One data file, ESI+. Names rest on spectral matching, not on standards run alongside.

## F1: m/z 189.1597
1) {189.1596, 29} C9H21N2O2+ precursor
2) {130.0863, 61} C6H12NO2+ (C3H9N lost)
3) {84.0813, 100} C5H10N+
4) {60.0814, 37} C3H10N+
The ion is C9H21N2O2+. Class: Carboxylic acids and derivatives. Estimated probability 1.00. Elutes at 0.3 min.

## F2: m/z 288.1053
1) {288.1055, 55} C10H19NNaO7+ precursor
2) {270.0948, 11} C10H17NNaO6+ (H2O lost)
3) {252.0840, 38}
4) {229.1552, 8}
5) {229.1003, 11}
6) {181.0968, 8}
7) {175.1184, 9}
8) {168.0631, 100} C6H11NNaO3+
9) {143.0314, 75} C4H8NaO4+
10) {126.0527, 28} C4H9NNaO2+
11) {109.0261, 8} C4H6NaO2+
12) {86.0968, 9} C5H12N+
13) {72.0812, 5} C4H10N+
14) {70.0657, 13} C4H8N+
Likely formula C10H19NO7 ([M+Na]+, ion C10H19NNaO7+). Estimated probability 0.97. Elutes at 0.3 min.
Ranked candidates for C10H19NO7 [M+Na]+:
O=CC(NCCCC(=O)O)C(O)C(O)C(O)CO (in silico), p=0.11
COC(=O)C(C)NC(C=O)C(O)C(O)C(O)CO (in silico), p=0.04
none of these, p=0.85

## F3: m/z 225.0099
1) {183.0171, 29}
2) {165.0065, 100} C5H6KN2O2+ (C2H4S lost)
3) {155.0222, 22} C4H8KN2O2+ (C3H2S lost)
4) {146.9960, 6} C5H4KN2O+ (C2H6OS lost)
5) {137.0117, 38} C4H6KN2O+ (C3H4OS lost)
6) {84.0813, 5} C5H10N+
Best ion formula, uncertain: C7H10KN2O2S+. Estimated probability 0.85. Elutes at 0.3 min.

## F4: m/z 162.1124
1) {162.1124, 100} C7H16NO3+ precursor
2) {144.0656, 3}
3) {130.0500, 2}
4) {116.0708, 11} C5H10NO2+ (C2H6O lost)
5) {103.0393, 39} C4H7O3+ (C3H9N lost)
6) {102.0917, 10} C5H12NO+ (C2H4O2 lost)
7) {102.0554, 5} C4H8NO2+ (C3H8O lost)
8) {98.0604, 9} C5H8NO+ (C2H8O2 lost)
9) {97.0288, 2}
10) {85.0289, 11} C4H5O2+ (C3H11NO lost)
11) {84.0449, 13} C4H6NO+ (C3H10O2 lost)
12) {74.0606, 4} C3H8NO+ (C4H8O2 lost)
13) {60.0815, 31} C3H10N+
14) {56.0502, 4} C3H6N+
The ion is C7H16NO3+. Class: Organonitrogen compounds. Estimated probability 1.00. Elutes at 0.3 min.

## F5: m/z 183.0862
1) {147.0651, 6} C6H11O4+ (2 H2O lost)
2) {137.0793, 12}
3) {129.0546, 10} C6H9O3+ (3 H2O lost)
4) {124.0474, 5}
5) {111.0442, 13} C6H7O2+ (H8O4 lost)
6) {99.0444, 15} C5H7O2+ (CH8O4 lost)
7) {87.0445, 10} C4H7O2+ (C2H8O4 lost)
8) {85.0289, 28} C4H5O2+ (C2H10O4 lost)
9) {83.0496, 23} C5H7O+
10) {71.0497, 5} C4H7O+
11) {69.0341, 100} C4H5O+
12) {61.0290, 15} C2H5O2+
13) {57.0341, 15} C3H5O+
14) {55.0549, 6} C4H7+
Tentative: Mannitol (C6H14O6, [M+H]+), C(O)(C(O)CO)C(O)C(O)CO, or a close isomer. Belongs to Organic oxygen compounds / Organooxygen compounds. Elutes at 0.3 min.

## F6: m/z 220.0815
1) {220.0807, 18} C8H14NO6+ precursor
2) {202.1043, 10}
3) {202.0710, 64} C8H12NO5+ (H2O lost)
4) {174.0763, 11} C7H12NO4+ (CH2O2 lost)
5) {156.0654, 16} C7H10NO3+ (CH2O2 + H2O lost)
6) {154.0499, 13} C7H8NO3+ (CH6O3 lost)
7) {143.0575, 14}
8) {127.0391, 16} C6H7O3+ (C2H7NO3 lost)
9) {97.0288, 100} C5H5O2+
10) {90.0554, 35} C3H8NO2+
11) {88.0398, 66} C3H6NO2+
12) {76.0398, 27} C2H6NO2+
13) {69.0341, 11} C4H5O+
14) {60.0450, 17} C2H6NO+
The ion is C8H14NO6+. Class: Carboxylic acids and derivatives. Estimated probability 1.00. Elutes at 0.4 min.

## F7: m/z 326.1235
1) {326.1228, 38} C15H20NO7+ precursor
2) {308.1126, 82} C15H18NO6+ (H2O lost)
3) {280.1178, 100} C14H18NO5+ (CH2O2 lost)
4) {182.0811, 36} C9H12NO3+
5) {165.0546, 95} C9H9O3+
6) {148.0757, 84} C9H10NO+
7) {147.0439, 39} C9H7O2+
8) {136.0756, 83} C8H10NO+
9) {127.0390, 32} C6H7O3+
10) {123.0442, 64} C7H7O2+
11) {119.0493, 35} C8H7O+
12) {107.0495, 37} C7H7O+
13) {97.0288, 50} C5H5O2+
14) {85.0288, 30} C4H5O2+
The ion is C15H20NO7+. Class: Carboxylic acids and derivatives. Estimated probability 1.00. Elutes at 0.4 min.

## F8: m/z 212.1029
1) {212.1038, 70} C9H14N3O3+ precursor
2) {195.0764, 100} C9H11N2O3+ (NH3 lost)
3) {194.0827, 6}
4) {184.1086, 8} C8H14N3O2+ (CO lost)
5) {166.0976, 50} C8H12N3O+ (CH2O2 lost)
6) {153.0659, 23} C7H9N2O2+ (C2H5NO lost)
7) {125.0711, 45} C6H9N2O+ (C3H5NO2 lost)
8) {98.0606, 12} C5H8NO+
9) {97.0286, 10} C5H5O2+
10) {86.0605, 5} C4H8NO+
11) {70.0659, 7} C4H8N+
Likely formula C9H13N3O3 ([M+H]+, ion C9H14N3O3+). Class: Carboxylic acids and derivatives. Estimated probability 0.71. Elutes at 0.4 min.

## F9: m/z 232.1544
1) {232.1544, 15} C11H22NO4+ precursor
2) {173.0807, 10} C8H13O4+ (C3H9N lost)
3) {85.0289, 100} C4H5O2+
4) {60.0815, 12} C3H10N+
Lipid CAR 4:0 (C11H22NO4, [M]+), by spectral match. The spectrum gives chain length, not branching or attachment site. (acylcarnitine). Elutes at 0.4 min.

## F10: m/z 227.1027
1) {227.1031, 19} C10H15N2O4+ precursor
2) {209.0918, 28} C10H13N2O3+ (H2O lost)
3) {181.0973, 34} C9H13N2O2+ (CH2O2 lost)
4) {116.0709, 100} C5H10NO2+
5) {86.0969, 4} C5H12N+
6) {84.0810, 5} C5H10N+
7) {84.0449, 87} C4H6NO+ (piece *C1CCC(=O)N1)
8) {70.0658, 89} C4H8N+ pyrrolinium (proline/pyrrolidine immonium)
[M+H]+, C10H14N2O4, O=C1CCC(C(=O)N2CCCC2C(=O)O)N1, PyroGlu-Pro [level 2]. Compound class: Organic acids and derivatives > Carboxylic acids and derivatives. Elutes at 0.4 min.

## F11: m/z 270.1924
1) {270.1924, 63} C12H24N5O2+ precursor
2) {253.1655, 14} C12H21N4O2+ (NH3 lost)
3) {211.1441, 100} C11H19N2O2+ (CH5N3 lost)
4) {183.1493, 33} C10H19N2O+ (C2H5N3O lost)
5) {98.0605, 11} C5H8NO+
6) {86.0969, 4} C5H12N+
Likely formula C12H23N5O2 ([M+H]+, ion C12H24N5O2+). Class: Carboxylic acids and derivatives. Estimated probability 0.98. Elutes at 0.4 min.
Ranked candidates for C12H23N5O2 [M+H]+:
cyclo(L-Leu-Arg), CC(C)CC1NC(=O)C(CCCNC(=N)N)NC1=O, p=0.44
CCC(C)C1NC(=O)C(CCCNC(=N)N)NC1=O (in silico), p=0.07
none of these, p=0.49

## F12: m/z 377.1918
1) {359.1809, 18} C16H27N2O7+ (H2O lost)
2) {341.1707, 60} C16H25N2O6+ (2 H2O lost)
3) {293.1494, 98} C15H21N2O4+ (CH8O4 lost)
4) {242.0994, 8}
5) {219.2564, 15}
6) {219.2294, 34}
7) {216.1227, 100} C10H18NO4+
8) {215.1381, 14}
9) {199.1203, 9}
10) {198.1120, 22} C10H16NO3+
11) {180.1015, 15} C10H14NO2+
12) {150.0914, 44} C9H12NO+
13) {116.0713, 32} C5H10NO2+
14) {72.0813, 15} C4H10N+
Likely formula C16H28N2O8 ([M+H]+, ion C16H29N2O8+). Class: Carboxylic acids and derivatives. Estimated probability 0.96. Elutes at 0.5 min.
Ranked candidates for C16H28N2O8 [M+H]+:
CC(C)C(NCC(=O)C(O)C(O)C(O)CO)C(=O)N1CCCC1C(=O)O (in silico), p=0.14
none of these, p=0.86

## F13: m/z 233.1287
1) {233.1281, 20} C13H17N2O2+ precursor
2) {190.9845, 9}
3) {188.1069, 47} C12H14NO+ (CH3NO lost)
4) {172.9926, 7}
5) {164.0703, 10} C9H10NO2+ (C4H7N lost)
6) {147.0441, 10} C9H7O2+ (C4H10N2 lost)
7) {144.9976, 5}
8) {136.0758, 42} C8H10NO+ (C5H7NO lost)
9) {130.9819, 8}
10) {122.0603, 11} C7H8NO+
11) {121.0649, 12} C8H9O+
12) {119.0497, 5} C8H7O+
13) {70.0657, 100} C4H8N+
The ion is C13H17N2O2+. Estimated probability 1.00. Elutes at 0.6 min.

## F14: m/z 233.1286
1) {233.1282, 25} C13H17N2O2+ precursor
2) {218.9715, 10}
3) {218.9451, 6}
4) {205.1337, 4} C12H17N2O+ (CO lost)
5) {188.1068, 48} C12H14NO+ (CH3NO lost)
6) {164.0707, 10} C9H10NO2+ (C4H7N lost)
7) {147.0439, 8} C9H7O2+ (C4H10N2 lost)
8) {136.0757, 44} C8H10NO+ (C5H7NO lost)
9) {122.0601, 11} C7H8NO+
10) {121.0650, 9} C8H9O+
11) {119.0488, 4} C8H7O+
12) {70.0657, 100} C4H8N+
The ion is C13H17N2O2+. Estimated probability 1.00. Elutes at 0.9 min.

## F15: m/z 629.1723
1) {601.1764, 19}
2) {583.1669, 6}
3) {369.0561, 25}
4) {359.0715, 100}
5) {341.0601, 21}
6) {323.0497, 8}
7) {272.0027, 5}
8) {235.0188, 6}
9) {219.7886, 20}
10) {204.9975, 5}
Not annotated. Elutes at 1.0 min.

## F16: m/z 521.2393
1) {261.1234, 100} C14H17N2O3+
2) {233.1261, 4}
3) {222.9473, 4}
4) {222.9261, 4}
5) {218.0714, 12} C14H8N3+
6) {155.0811, 10} C7H11N2O2+
7) {136.0757, 39} C8H10NO+
8) {107.0495, 13} C7H7O+
9) {70.0657, 49} C4H8N+
The ion is C28H33N4O6+. Class: Carboxylic acids and derivatives. Estimated probability 1.00. Elutes at 1.0 min.

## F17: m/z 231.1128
1) {231.1128, 8} C13H15N2O2+ precursor
2) {214.0866, 18} C13H12NO2+ (NH3 lost)
3) {188.0706, 36} C11H10NO2+ (C2H5N lost)
4) {168.0800, 19}
5) {158.0964, 100} C11H12N+ (C2H3NO2 lost)
6) {146.0600, 29} C9H8NO+ (C4H7NO lost)
7) {144.0802, 8} C10H10N+ (C3H5NO2 lost)
8) {143.0729, 6}
9) {130.0650, 18} C9H8N+ indolylmethyl (quinolinium)
10) {74.0240, 9} C2H4NO2+
Level 2: Tetrahydroharman-3-carboxylic acid | C13H14N2O2 | [M+H]+ | CC1NC(C(=O)O)Cc2c1[nH]c1ccccc21. Belongs to Alkaloids and derivatives / Harmala alkaloids. Elutes at 1.1 min.

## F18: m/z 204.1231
1) {158.1177, 56} C8H16NO2+ (CH2O2 lost)
2) {132.1020, 4} C6H14NO2+ (C3H4O2 lost)
3) {86.0969, 100} C5H12N+
The ion is C9H18NO4+. Class: Carboxylic acids and derivatives. Estimated probability 1.00. Elutes at 1.9 min.

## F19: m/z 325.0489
1) {279.0420, 6}
2) {251.0478, 7}
3) {232.0329, 4}
4) {232.0062, 100} C11H6NO3S+ (C2H7NO3 lost)
5) {222.0735, 8}
6) {222.0218, 37} C10H8NO3S+
7) {206.0274, 14} C10H8NO2S+
8) {204.0110, 27} C10H6NO2S+
9) {194.0271, 11} C9H8NO2S+
10) {178.0319, 18} C9H8NOS+
11) {166.0320, 5} C8H8NOS+
Likely formula C13H12N2O6S ([M+H]+, ion C13H13N2O6S+). Class: Carboxylic acids and derivatives. Estimated probability 0.96. Elutes at 2.6 min.

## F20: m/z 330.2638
1) {303.3361, 7}
2) {178.2063, 4}
3) {74.0970, 100} C4H12N+
4) {57.0706, 10} C4H9+
The ion is C18H36NO4+. Estimated probability 0.96. Elutes at 3.0 min.

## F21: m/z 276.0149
1) {276.0146, 78} C13H10NO2S2+ precursor
2) {167.9935, 100} C7H6NS2+
3) {166.9864, 23} C7H5NS2+•
4) {165.9782, 15} C7H4NS2+
5) {110.0365, 13} C6H6O2+•
6) {109.0286, 11} C6H5O2+
Best ion formula, uncertain: C13H10NO2S2+. Class: Benzothiazoles. Estimated probability 0.58. Elutes at 4.5 min.
Ranked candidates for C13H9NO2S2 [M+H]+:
2-(1,3-benzothiazol-2-ylsulfanyl)benzene-1,4-diol, Oc1ccc(O)c(Sc2nc3ccccc3s2)c1, p=0.25
none of these, p=0.75

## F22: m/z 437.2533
1) {217.9461, 17}
2) {209.1171, 100} C12H17O3+
3) {191.1072, 17} C12H15O2+
4) {163.1117, 68} C11H15O+
5) {153.0912, 19} C9H13O2+
6) {151.1116, 28} C10H15O+
7) {135.0804, 39} C9H11O+
8) {121.1013, 59} C9H13+
9) {113.0600, 49} C6H9O2+
10) {111.0445, 39} C6H7O2+
11) {97.0653, 21} C6H9O+
12) {95.0496, 29} C6H7O+
13) {81.0341, 45} C5H5O+
14) {69.0705, 46} C5H9+
The ion is C24H37O7+. Estimated probability 0.91. Elutes at 4.9 min.

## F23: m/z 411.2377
1) {209.1172, 100} C12H17O3+
2) {191.1066, 26} C12H15O2+
3) {163.1117, 73} C11H15O+
4) {153.0913, 19} C9H13O2+
5) {145.1013, 17} C11H13+
6) {135.0804, 42} C9H11O+
7) {125.0963, 58} C8H13O+
8) {121.1014, 63} C9H13+
9) {113.0601, 56} C6H9O2+
10) {111.0444, 43} C6H7O2+
11) {97.0653, 24} C6H9O+
12) {69.0705, 32} C5H9+
13) {55.0549, 22} C4H7+
14) {55.0185, 47} C3H3O+
Likely formula C22H34O7 ([M+H]+, ion C22H35O7+). Estimated probability 0.94. Elutes at 5.4 min.

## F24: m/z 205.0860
1) {149.0233, 100} C8H5O3+ (C4H8 lost)
2) {121.1014, 5} C9H13+ (C3O3 lost)
3) {57.0705, 15} C4H9+
The ion is C12H13O3+. Class: Benzene and substituted derivatives. Estimated probability 1.00. Elutes at 5.9 min.

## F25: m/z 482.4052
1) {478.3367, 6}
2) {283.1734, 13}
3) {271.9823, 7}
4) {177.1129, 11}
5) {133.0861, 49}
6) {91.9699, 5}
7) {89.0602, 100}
Likely formula C25H52O7 ([M+NH4]+, ion C25H56NO7+). Class: Organooxygen compounds. Estimated probability 0.92. Elutes at 6.0 min.
Ranked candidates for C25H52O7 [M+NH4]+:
CCCCCCCCCCCCCOCCOCCOCCOCCOCCOCCO, p=0.28
CCCCCCCCCCCC(C)OCCOCCOCCOCCOCCOCCO (in silico), p=0.06
none of these, p=0.66

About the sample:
Organisms in the study include: Botrytis cinerea, Bacillus subtilis
Instrument: Q Exactive HF
Preparation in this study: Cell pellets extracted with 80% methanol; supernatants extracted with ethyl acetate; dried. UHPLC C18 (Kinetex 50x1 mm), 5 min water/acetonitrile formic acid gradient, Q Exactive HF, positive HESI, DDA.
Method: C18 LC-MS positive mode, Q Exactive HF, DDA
Title: Botrytis-Bacillus - Interaction
Tags: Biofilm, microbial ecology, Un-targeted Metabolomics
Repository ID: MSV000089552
